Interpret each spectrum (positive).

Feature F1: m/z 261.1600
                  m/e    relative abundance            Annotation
             133.1014                    16             C10H13+
             141.1277                    10             C9H17O+
             151.1120                    12            C10H15O+
             159.0920                    94           C10H11N2+
             160.0760                   100           C10H10NO+
             165.1277                    44            C11H17O+
             177.1026                    94          C10H13N2O+
             201.1040                    16
             202.0865                    17          C12H12NO2+
             261.1612                    32           precursor
ID: The ion is C15H21N2O2+. Class: Indoles and derivatives. RT = 6.1 min

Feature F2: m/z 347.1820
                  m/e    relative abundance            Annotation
              87.0555                    16            C3H7N2O+
             111.0442                    32             C6H7O2+
             115.0755                    11            C6H11O2+
             116.0708                    24           C5H10NO2+
             129.0549                    12             C6H9O3+
             143.0705                    17            C7H11O3+
             161.0811                    14            C7H13O4+
             187.1080                   100          C8H15N2O3+
             201.1122                    14           C10H17O4+
             215.1282                    88           C11H19O4+
ID: Likely formula C15H26N2O7 ([M+H]+, ion C15H27N2O7+). RT = 6.1 min

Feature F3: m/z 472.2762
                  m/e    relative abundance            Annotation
              89.0599                     1
             101.0599                    51             C5H9O2+
             113.0599                     1
             117.0548                   100             C5H9O3+
             161.0812                    10            C7H13O4+
             249.1334                     1
             472.2704                     3           precursor
ID: Likely formula C20H38O11 ([M+NH4]+, ion C20H42NO11+). RT = 6.1 min.
Chance of each structure for C20H38O11 [M+NH4]+: 12% CCOC(=O)CCOCCOCCOCCOCCOCCOCCOCC(=O)OC | 5% COC(=O)COCCOCCOCCOCCOCCOCCOCCOCC(C)=O (in silico) | 3% COC(=O)CCCOCCOCCOCCOCCOCCOCCOCC(=O)OC (in silico) | 80% none of these

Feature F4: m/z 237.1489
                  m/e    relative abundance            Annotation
             121.0650                     7              C8H9O+
             131.0856                     7             C10H11+
             135.0806                     8             C9H11O+
             159.1172                    25             C12H15+
             163.0755                    11           C10H11O2+
             177.0912                    11           C11H13O2+
             177.1275                     9            C12H17O+
             181.0861                    14           C10H13O3+
             219.1383                    13           C14H19O2+
             237.1491                   100           precursor
ID: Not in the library, but it fragments like Zerumbone epoxide (CC1=CCCC2(C)OC2CC(C)(C)C=CC1=O) offset by +1.9793 = +O -CH2. Likely C14H20O3, observed as [M+H]+. The link is tentative. RT = 6.1 min

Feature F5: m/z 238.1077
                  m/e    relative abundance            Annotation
              91.0544                    16               C7H7+
             101.0234                     1
             101.0963                     1
             103.0544                     2
             105.0700                   100               C8H9+
             119.0341                     2
             120.0810                     4
             138.0916                    30            C8H12NO+
             206.0815                     4
             238.1078                     9           precursor
ID: Likely formula C12H15NO4 ([M+H]+, ion C12H16NO4+). RT = 6.1 min

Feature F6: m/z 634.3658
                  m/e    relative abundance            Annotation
              87.0443                    52             C4H7O2+
              89.0599                     4
              99.0442                    34             C5H7O2+
             117.0548                   100             C5H9O3+
             117.0910                     2
             131.0705                    26            C6H11O3+
             133.0860                     3
             161.0811                    11            C7H13O4+
             175.0968                     7            C8H15O4+
             634.3657                     5           precursor
ID: Likely formula C27H52O15 ([M+NH4]+, ion C27H56NO15+). Class: Carboxylic acids and derivatives. RT = 6.2 min.
Chance of each structure for C27H52O15 [M+NH4]+: 23% COC(=O)CCOCCOCCOCCOCCOCCOCCOCCOCCOCCOCCOCCC(=O)O | 20% COC(=O)CCOCCOCCOCCOCCOCCOCCOCCOCCOCCOCCOCC(=O)OC | 6% CC(=O)OCCOCCOCCOCCOCCOCCOCCOCCOCCOCCOCCOCCC(=O)O | 51% none of these

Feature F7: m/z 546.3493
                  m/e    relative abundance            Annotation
              87.0443                    41             C4H7O2+
              89.0599                   100             C4H9O2+
              99.0442                    13             C5H7O2+
              99.0807                    14             C6H11O+
             115.0756                    60            C6H11O2+
             127.0756                    25            C7H11O2+
             131.0705                    19            C6H11O3+
             133.0862                    65            C6H13O3+
             177.1127                    20            C8H17O4+
             497.2960                    11          C23H45O11+
ID: Likely formula C24H48O12 ([M+NH4]+, ion C24H52NO12+). RT = 6.2 min

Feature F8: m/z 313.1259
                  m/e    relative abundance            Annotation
             100.0758                     3
             107.0858                     2              C8H11+
             127.0368                     2           C4H8NaO3+
             161.0966                     2            C11H13O+
             163.0753                     1           C10H11O2+
             193.0863                     2           C11H13O3+
             203.1065                     2
             209.0788                    26          C9H14NaO4+
             213.0737                    22          C8H14NaO5+
             313.1257                   100           precursor
ID: Likely formula C13H22O7 ([M+Na]+, ion C13H22NaO7+). RT = 6.2 min.
Chance of each structure for C13H22O7 [M+Na]+: 11% COC(=O)CC(C)OC(=O)CC(C)OC(=O)CC(C)O | 89% none of these

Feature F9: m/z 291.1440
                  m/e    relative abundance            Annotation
              87.0443                    94             C4H7O2+
             101.0599                   100             C5H9O2+
             105.0547                     6             C4H9O3+
             111.0442                    12             C6H7O2+
             119.0705                    79            C5H11O3+
             129.0548                     9             C6H9O3+
             155.0705                    23            C8H11O3+
             173.0814                    10            C8H13O4+
             201.1121                    21           C10H17O4+
             273.1718                     5
ID: Likely formula C13H22O7 ([M+H]+, ion C13H23O7+). RT = 6.2 min

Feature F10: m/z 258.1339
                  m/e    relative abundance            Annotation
             107.0857                    11              C8H11+
             135.0806                    28             C9H11O+
             163.0757                   100           C10H11O2+
             167.0706                    43            C9H11O3+
             191.0705                    28           C11H11O3+
             209.0812                    14           C11H13O4+
             223.0970                    63           C12H15O4+
             226.0535                     6
             227.0918                     7           C11H15O5+
             241.1075                    41           C12H17O5+
ID: Likely formula C12H16O5 ([M+NH4]+, ion C12H20NO5+). RT = 6.2 min

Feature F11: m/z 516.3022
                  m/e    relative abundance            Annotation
              89.0599                     1
             101.0599                    51             C5H9O2+
             113.0599                     1
             117.0548                   100             C5H9O3+
             117.0911                     1
             161.0811                    11            C7H13O4+
             249.1338                     1
             516.3038                     4           precursor
ID: Likely formula C22H42O12 ([M+NH4]+, ion C22H46NO12+). Class: Carboxylic acids and derivatives. RT = 6.2 min.
Chance of each structure for C22H42O12 [M+NH4]+: 6% CCOC(=O)CCOCCOCCOCCOCCOCCOCCOCCOCC(=O)OC | 5% COC(=O)COCCOCCOCCOCCOCCOCCOCCOCCOCC(C)=O (in silico) | 3% COC(=O)CCCOCCOCCOCCOCCOCCOCCOCCOCC(=O)OC (in silico) | 86% none of these

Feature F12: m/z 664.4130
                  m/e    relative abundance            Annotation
              81.0701                     8               C6H9+
              87.0443                    13             C4H7O2+
              89.0599                    63             C4H9O2+
              99.0806                    22             C6H11O+
             117.0548                   100             C5H9O3+
             133.0862                    42            C6H13O3+
             143.1071                    11            C8H15O2+
             161.0812                    11            C7H13O4+
             177.1124                    16            C8H17O4+
             187.1334                     8           C10H19O3+
ID: Likely formula C29H58O15 ([M+NH4]+, ion C29H62NO15+). RT = 6.2 min

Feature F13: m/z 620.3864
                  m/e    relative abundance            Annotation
              81.0702                    14               C6H9+
              87.0443                    16             C4H7O2+
              89.0599                   100             C4H9O2+
              99.0806                    18             C6H11O+
             113.0964                     6             C7H13O+
             117.0548                    52             C5H9O3+
             133.0862                    85            C6H13O3+
             143.1069                     8            C8H15O2+
             177.1125                    18            C8H17O4+
             231.1596                     7           C12H23O4+
ID: Likely formula C27H54O14 ([M+NH4]+, ion C27H58NO14+). RT = 6.3 min

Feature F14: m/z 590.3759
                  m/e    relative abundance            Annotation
              87.0443                    81             C4H7O2+
              89.0599                   100             C4H9O2+
              99.0443                    29             C5H7O2+
              99.0807                    35             C6H11O+
             115.0756                    38            C6H11O2+
             127.0758                    16            C7H11O2+
             131.0706                    47            C6H11O3+
             133.0862                    77            C6H13O3+
             143.1069                    12            C8H15O2+
             177.1126                    17            C8H17O4+
ID: Likely formula C26H52O13 ([M+NH4]+, ion C26H56NO13+). RT = 6.3 min

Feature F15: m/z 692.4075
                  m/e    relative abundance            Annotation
              87.0443                    10             C4H7O2+
              89.0599                    13             C4H9O2+
              99.0442                     6             C5H7O2+
             117.0548                   100             C5H9O3+
             117.0911                     2
             127.0755                     6            C7H11O2+
             131.0708                     5            C6H11O3+
             133.0861                    10            C6H13O3+
             157.0865                     4            C8H13O3+
             161.0814                     9            C7H13O4+
ID: Likely formula C30H58O16 ([M+NH4]+, ion C30H62NO16+). RT = 6.3 min.
Chance of each structure for C30H58O16 [M+NH4]+: 30% CCOC(=O)CCOCCOCCOCCOCCOCCOCCOCCOCCOCCOCCOCCOCC(=O)OC | 7% COC(=O)CCOCCOCCOCCOCCOCCOCCOCCOCCOCCOCCOCCOCCC(=O)OC | 5% CCOC(=O)CCOCCOCCOCCOCCOCCOCCOCCOCCOCCOCCOCCOCCC(=O)O | 5% COC(=O)COCCOCCOCCOCCOCCOCCOCCOCCOCCOCCOCCOCCOCC1CO1 (in silico) | 53% none of these

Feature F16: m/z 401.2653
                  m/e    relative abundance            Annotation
             100.1123                    30             C6H14N+
             111.0443                    12             C6H7O2+
             182.1543                    25           C11H20NO+
             210.1493                   100          C12H20NO2+
             228.1599                    13          C12H22NO3+
             242.1755                    27          C13H24NO3+
             259.2019                    12         C13H27N2O3+
             337.2126                    26         C18H29N2O4+
             369.2392                    30         C19H33N2O5+
             401.2642                    19           precursor
ID: Likely formula C20H36N2O6 ([M+H]+, ion C20H37N2O6+). RT = 6.3 min.
Chance of each structure for C20H36N2O6 [M+H]+: 24% COC(=O)CCCCC(=O)NCCCCCCNC(=O)CCCCC(=O)OC | 3% O=C(O)CCCCCC(=O)NCCCCCCNC(=O)CCCCCC(=O)O | 73% none of these

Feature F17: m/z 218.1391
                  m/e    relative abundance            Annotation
              83.0494                     5              C5H7O+
             101.0599                    20             C5H9O2+
             111.0443                    33             C6H7O2+
             129.0548                    26             C6H9O3+
             137.0963                     1
             147.0655                    13            C6H11O4+
             151.0758                     1
             155.1073                     1
             183.1018                     4           C10H15O3+
             201.1124                   100           C10H17O4+
ID: The ion is C10H20NO4+. RT = 6.3 min

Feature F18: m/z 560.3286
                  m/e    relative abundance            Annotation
              89.0599                     2
             101.0599                    56             C5H9O2+
             113.0599                     1
             117.0548                   100             C5H9O3+
             117.0912                     2
             133.0860                     1
             161.0811                    11            C7H13O4+
             560.3298                     4           precursor
ID: Likely formula C24H46O13 ([M+NH4]+, ion C24H50NO13+). Class: Carboxylic acids and derivatives. RT = 6.4 min.
Chance of each structure for C24H46O13 [M+NH4]+: 10% CCOC(=O)CCOCCOCCOCCOCCOCCOCCOCCOCCOCC(=O)OC | 4% COC(=O)CCCOCCOCCOCCOCCOCCOCCOCCOCCOCC(=O)OC (in silico) | 3% COC(=O)COCCOCCOCCOCCOCCOCCOCCOCCOCCOCC(C)=O (in silico) | 83% none of these

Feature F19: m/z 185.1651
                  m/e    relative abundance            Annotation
              83.0857                    14              C6H11+
              84.9599                    22
             100.1122                    27             C6H14N+
             103.0867                    14           C4H11N2O+
             107.0856                    13              C8H11+
             111.0442                    16
             111.0807                     8             C7H11O+
             125.0599                    14
             125.0962                     8             C8H13O+
             185.1651                   100           precursor
ID: The ion is C10H21N2O+. RT = 6.4 min

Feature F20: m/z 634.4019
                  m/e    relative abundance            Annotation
              87.0442                    90             C4H7O2+
              89.0598                   100             C4H9O2+
              99.0442                    35             C5H7O2+
              99.0806                    28             C6H11O+
             115.0755                    14            C6H11O2+
             131.0704                    48            C6H11O3+
             133.0860                    80            C6H13O3+
             143.1069                    15            C8H15O2+
             175.0967                    12            C8H15O4+
             177.1123                    18            C8H17O4+
ID: Likely formula C28H56O14 ([M+NH4]+, ion C28H60NO14+). RT = 6.4 min

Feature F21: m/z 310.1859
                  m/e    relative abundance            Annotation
              83.0493                     1
             115.0755                    80            C6H11O2+
             117.0547                   100             C5H9O3+
             127.0754                     3
             135.0652                     1
             161.0810                    25            C7H13O4+
             261.1334                     3
ID: Best ion formula, uncertain: C13H28NO7+. RT = 6.4 min

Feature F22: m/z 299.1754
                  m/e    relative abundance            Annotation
              85.1013                     2
              94.0289                     3
             122.0237                   100            C6H4NO2+
             140.0342                     1
             146.0603                     2
             197.0702                     1
             207.1017                     1
             215.0819                    33         C12H11N2O2+
             221.1165                     1
             299.1757                    12           precursor
ID: The ion is C18H23N2O2+. Class: Benzene and substituted derivatives. RT = 6.4 min

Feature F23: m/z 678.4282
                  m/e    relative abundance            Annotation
              87.0442                    71             C4H7O2+
              89.0599                   100             C4H9O2+
              99.0442                    26             C5H7O2+
              99.0806                    19             C6H11O+
             115.0755                    47            C6H11O2+
             127.0755                     8            C7H11O2+
             131.0704                    34            C6H11O3+
             133.0860                    71            C6H13O3+
             175.0968                    11            C8H15O4+
             177.1123                    16            C8H17O4+
ID: Likely formula C30H60O15 ([M+NH4]+, ion C30H64NO15+). RT = 6.4 min

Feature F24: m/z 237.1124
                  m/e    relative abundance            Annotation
             117.0700                     7               C9H9+
             119.0856                     3
             135.0805                     4             C9H11O+
             145.0650                     3
             149.0963                    14            C10H13O+
             163.0755                    10           C10H11O2+
             177.0912                   100           C11H13O2+
             205.0860                     7           C12H13O3+
             219.1379                     2
             237.1120                    18           precursor
ID: The ion is C13H17O4+. RT = 6.5 min

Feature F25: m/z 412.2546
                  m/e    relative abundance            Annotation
             117.0547                   100             C5H9O3+
             155.1069                     7            C9H15O2+
             161.0812                    15            C7H13O4+
             317.1389                    10
             331.1543                     8
             345.1339                     8
             349.1652                     7
             363.1449                     9
             377.1602                    15
             395.1706                    11
ID: Likely formula C18H34O9 ([M+NH4]+, ion C18H38NO9+). RT = 6.5 min.
Chance of each structure for C18H34O9 [M+NH4]+: 9% C=CCOCCOCCOCCOCCOCCOCCOCC(=O)OC | 3% COC(=O)COCCOCCOCCOCCOCCOC1CCCCO1 | 88% none of these

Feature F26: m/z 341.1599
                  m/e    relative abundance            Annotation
             165.0551                    33             C9H9O3+
             203.1067                    22           C13H15O2+
             217.1225                    15           C14H17O2+
             231.1020                    19           C14H15O3+
             245.1176                    15           C15H17O3+
             247.0968                   100           C14H15O4+
             263.1273                    18           C15H19O4+
             279.1227                    17           C15H19O5+
             291.1227                    15           C16H19O5+
             309.1336                    18           C16H21O6+
ID: Likely formula C17H24O7 ([M+H]+, ion C17H25O7+). RT = 6.5 min

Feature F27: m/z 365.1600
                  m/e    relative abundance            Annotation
             157.1013                    25             C12H13+
             199.1119                    27            C14H15O+
             227.1075                    30           C15H15O2+
             241.1224                    28           C16H17O2+
             259.1328                    26           C16H19O3+
             287.1280                    40           C17H19O4+
             301.1438                    27           C18H21O4+
             305.1383                    27           C17H21O5+
             347.1495                    34           C19H23O6+
             365.1587                   100           precursor
ID: The ion is C19H25O7+. RT = 6.5 min

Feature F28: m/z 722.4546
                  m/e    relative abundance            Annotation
              87.0443                    90             C4H7O2+
              89.0599                   100             C4H9O2+
              99.0442                    33             C5H7O2+
              99.0806                    24             C6H11O+
             115.0756                    24            C6H11O2+
             117.0547                    10             C5H9O3+
             131.0705                    44            C6H11O3+
             133.0861                    69            C6H13O3+
             175.0966                    12            C8H15O4+
             177.1123                    16            C8H17O4+
ID: Likely formula C32H64O16 ([M+NH4]+, ion C32H68NO16+). RT = 6.5 min

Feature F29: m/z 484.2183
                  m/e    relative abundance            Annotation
             117.0547                    82             C5H9O3+
             343.1538                    53           C20H23O5+
             357.1335                    61           C20H21O6+
             371.1484                    71           C21H23O6+
             389.1608                    85           C21H25O7+
             403.1783                    56
             417.1519                    70
             431.1640                    55
             435.1664                    71           C22H27O9+
             449.1798                   100           C23H29O9+
ID: Likely formula C23H30O10 ([M+NH4]+, ion C23H34NO10+). RT = 6.6 min

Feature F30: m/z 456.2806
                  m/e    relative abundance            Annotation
             117.0548                   100             C5H9O3+
             155.1068                    10            C9H15O2+
             161.0813                    12            C7H13O4+
             329.1389                     8
             343.1550                     9
             361.1659                     9
             389.1624                    10
             403.1761                    12
             407.1783                     9
             421.1919                    12
ID: Likely formula C20H38O10 ([M+NH4]+, ion C20H42NO10+). RT = 6.6 min

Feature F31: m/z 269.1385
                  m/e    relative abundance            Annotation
             149.0964                    55            C10H13O+
             177.0912                    77           C11H13O2+
             191.1069                    83           C12H15O2+
             195.1017                    56           C11H15O3+
             209.0812                    77           C11H13O4+
             209.1164                    70
             219.1022                    61           C13H15O3+
             237.1124                    99           C13H17O4+
             251.1277                    71           C14H19O4+
             269.1373                   100           precursor
ID: The ion is C14H21O5+. RT = 6.6 min

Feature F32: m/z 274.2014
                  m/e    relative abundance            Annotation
             102.0550                   100            C4H8NO2+
             116.0707                    27           C5H10NO2+
             158.1178                    68           C8H16NO2+
             162.0762                    48           C6H12NO4+
             172.1334                    67           C9H18NO2+
             218.1390                    56          C10H20NO4+
             274.2012                    90           precursor
ID: Best ion formula, uncertain: C14H28NO4+. RT = 6.6 min

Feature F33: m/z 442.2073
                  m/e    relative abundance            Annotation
             117.0548                    52             C5H9O3+
             329.1387                    63           C19H21O5+
             347.1497                    81           C19H23O6+
             361.1655                    51           C20H25O6+
             365.1604                    49           C19H25O7+
             375.1444                    76           C20H23O7+
             379.1774                    52
             393.1553                    91           C20H25O8+
             407.1697                   100           C21H27O8+
             425.1831                    62
ID: The ion is C21H32NO9+. RT = 6.6 min

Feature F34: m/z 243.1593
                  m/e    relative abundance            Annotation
              81.0338                    22              C5H5O+
              81.0701                     5               C6H9+
              95.0493                     5              C6H7O+
             133.1014                    10             C10H13+
             141.0548                    10             C7H9O3+
             141.1276                     9             C9H17O+
             147.1172                     7             C11H15+
             151.1120                    13            C10H15O+
             165.1277                   100            C11H17O+
             225.1487                    14           C13H21O3+
ID: Likely formula C13H22O4 ([M+H]+, ion C13H23O4+). RT = 6.6 min

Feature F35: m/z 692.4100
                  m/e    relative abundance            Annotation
              87.0443                     5             C4H7O2+
              89.0599                    14             C4H9O2+
              99.0439                     7             C5H7O2+
             101.0599                    61             C5H9O2+
             117.0548                   100             C5H9O3+
             117.0911                     2
             133.0863                     9            C6H13O3+
             161.0812                    12            C7H13O4+
             277.1069                     2
             692.4063                     2           precursor
ID: Likely formula C30H58O16 ([M+NH4]+, ion C30H62NO16+). Class: Carboxylic acids and derivatives. RT = 6.7 min.
Chance of each structure for C30H58O16 [M+NH4]+: 16% COC(=O)CCOCCOCCOCCOCCOCCOCCOCCOCCOCCOCCOCCOCCC(=O)OC | 13% CCOC(=O)CCOCCOCCOCCOCCOCCOCCOCCOCCOCCOCCOCCOCC(=O)OC | 4% CCC(=O)OCCOCCOCCOCCOCCOCCOCCOCCOCCOCCOCCOCCOCC(=O)OC (in silico) | 67% none of these

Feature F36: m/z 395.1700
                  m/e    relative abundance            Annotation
             210.1210                    45
             229.1224                    45           C15H17O2+
             257.1173                    45           C16H17O3+
             271.1331                    50           C17H19O3+
             299.1279                    53           C18H19O4+
             317.1387                    61           C18H21O5+
             331.1543                    47           C19H23O5+
             363.1464                    41
             377.1569                    49
             395.1698                   100           precursor
ID: Likely formula C20H26O8 ([M+H]+, ion C20H27O8+). RT = 6.7 min

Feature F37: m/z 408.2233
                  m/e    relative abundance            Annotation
              83.0492                     4              C5H7O+
             101.0598                    12             C5H9O2+
             111.0442                    24             C6H7O2+
             129.0547                    12             C6H9O3+
             169.0863                     6            C9H13O3+
             187.0967                   100            C9H15O4+
             245.1385                    25           C12H21O5+
             345.1701                     5
             373.1911                    23
             391.1772                     8
ID: Likely formula C18H30O9 ([M+NH4]+, ion C18H34NO9+). Class: Carboxylic acids and derivatives. RT = 6.7 min.
Chance of each structure for C18H30O9 [M+NH4]+: 19% CC(COC(=O)CCCCC(=O)O)OCC(C)OC(=O)CCCCC(=O)O | 8% CC(COCC(C)OC(=O)CCCCC(=O)O)OC(=O)CCCCC(=O)O (in silico) | 73% none of these

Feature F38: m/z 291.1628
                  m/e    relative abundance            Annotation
              89.0234                    36             C3H5O3+
             133.0319                    40            C5H9O2S+
             135.0474                     2
             161.0268                    11            C6H9O3S+
             179.0375                     9           C6H11O4S+
             189.0945                    64           C9H17O2S+
             201.1120                     3           C10H17O4+
             217.0896                    39          C10H17O3S+
             235.1001                    46          C10H19O4S+
             291.1623                   100           precursor
ID: Likely formula C14H26O4S ([M+H]+, ion C14H27O4S+). RT = 6.7 min

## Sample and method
Source given for the study: environmental samples
Mass spectrometer: Q Exactive
Study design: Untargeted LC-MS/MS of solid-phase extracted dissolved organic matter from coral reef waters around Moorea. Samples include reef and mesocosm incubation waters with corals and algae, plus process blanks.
Setting: coral reef, Moorea
Extract: solid-phase extraction (PPL)
Material: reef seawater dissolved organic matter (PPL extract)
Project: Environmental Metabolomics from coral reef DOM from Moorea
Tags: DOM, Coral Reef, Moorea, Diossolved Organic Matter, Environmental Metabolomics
